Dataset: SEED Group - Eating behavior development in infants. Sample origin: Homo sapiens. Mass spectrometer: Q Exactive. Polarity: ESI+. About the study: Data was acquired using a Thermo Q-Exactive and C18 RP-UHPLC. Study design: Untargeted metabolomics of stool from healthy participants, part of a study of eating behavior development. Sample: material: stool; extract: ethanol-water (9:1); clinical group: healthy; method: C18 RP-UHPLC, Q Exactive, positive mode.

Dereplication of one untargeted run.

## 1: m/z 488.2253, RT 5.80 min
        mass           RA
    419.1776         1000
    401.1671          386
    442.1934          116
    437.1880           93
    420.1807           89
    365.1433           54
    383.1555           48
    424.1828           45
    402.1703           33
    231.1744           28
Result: No confident match or formula.

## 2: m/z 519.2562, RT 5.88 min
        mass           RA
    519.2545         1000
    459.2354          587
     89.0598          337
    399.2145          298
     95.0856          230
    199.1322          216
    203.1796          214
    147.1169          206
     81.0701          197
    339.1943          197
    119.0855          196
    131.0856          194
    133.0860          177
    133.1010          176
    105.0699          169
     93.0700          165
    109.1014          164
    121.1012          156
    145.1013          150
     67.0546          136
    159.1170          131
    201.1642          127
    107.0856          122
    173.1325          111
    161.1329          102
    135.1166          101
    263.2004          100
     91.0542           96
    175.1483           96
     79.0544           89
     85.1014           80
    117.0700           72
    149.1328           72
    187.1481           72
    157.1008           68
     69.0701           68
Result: Ion C26H40NaO9+, likely [M+Na]+ of C26H40O9; structure open.
Assigned peaks: m/z 67.0546 C5H7+; m/z 69.0701 C5H9+; m/z 79.0544 C6H7+; m/z 81.0701 C6H9+; m/z 85.1014 C6H13+; m/z 89.0598 C4H9O2+; m/z 91.0542 C7H7+; m/z 93.0700 C7H9+; m/z 95.0856 C7H11+; m/z 105.0699 C8H9+; m/z 107.0856 C8H11+; m/z 109.1014 C8H13+; m/z 117.0700 C9H9+; m/z 119.0855 C9H11+; m/z 121.1012 C9H13+; m/z 131.0856 C10H11+; m/z 135.1166 C10H15+; m/z 145.1013 C11H13+; m/z 147.1169 C11H15+; m/z 149.1328 C11H17+; m/z 157.1008 C12H13+; m/z 159.1170 C12H15+; m/z 161.1329 C12H17+; m/z 173.1325 C13H17+; m/z 175.1483 C13H19+; m/z 187.1481 C14H19+; m/z 199.1322 C11H19O3+; m/z 201.1642 C15H21+; m/z 203.1796 C15H23+; m/z 263.2004 C17H27O2+; m/z 339.1943 C20H28NaO3+; m/z 399.2145 C22H32NaO5+; m/z 459.2354 C24H36NaO7+ (loss of C2H4O2); m/z 519.2545 C26H40NaO9+ precursor

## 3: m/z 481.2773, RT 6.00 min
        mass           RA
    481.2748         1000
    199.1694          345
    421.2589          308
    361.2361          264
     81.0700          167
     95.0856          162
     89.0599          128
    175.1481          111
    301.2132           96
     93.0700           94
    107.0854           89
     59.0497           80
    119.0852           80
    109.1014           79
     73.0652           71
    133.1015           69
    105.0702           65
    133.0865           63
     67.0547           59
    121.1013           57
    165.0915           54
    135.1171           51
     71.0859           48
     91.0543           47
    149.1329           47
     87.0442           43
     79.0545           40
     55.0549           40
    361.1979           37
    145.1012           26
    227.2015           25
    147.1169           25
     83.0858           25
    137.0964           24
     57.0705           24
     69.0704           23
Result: Ion C24H42NaO8+, likely [M+Na]+ of C24H42O8; structure open.
Assigned peaks: m/z 55.0549 C4H7+; m/z 57.0705 C4H9+; m/z 59.0497 C3H7O+; m/z 67.0547 C5H7+; m/z 69.0704 C5H9+; m/z 71.0859 C5H11+; m/z 73.0652 C4H9O+; m/z 79.0545 C6H7+; m/z 81.0700 C6H9+; m/z 83.0858 C6H11+; m/z 87.0442 C4H7O2+; m/z 89.0599 C4H9O2+; m/z 91.0543 C7H7+; m/z 93.0700 C7H9+; m/z 95.0856 C7H11+; m/z 105.0702 C8H9+; m/z 107.0854 C8H11+; m/z 109.1014 C8H13+; m/z 119.0852 C9H11+; m/z 121.1013 C9H13+; m/z 135.1171 C10H15+; m/z 137.0964 C9H13O+; m/z 145.1012 C11H13+; m/z 147.1169 C11H15+; m/z 149.1329 C11H17+; m/z 165.0915 C10H13O2+; m/z 175.1481 C13H19+; m/z 199.1694 C12H23O2+; m/z 227.2015 C14H27O2+; m/z 301.2132 C18H30NaO2+; m/z 361.1979 C19H30NaO5+; m/z 421.2589 C24H37O6+ (loss of H5NaO2); m/z 481.2748 C24H42NaO8+ precursor
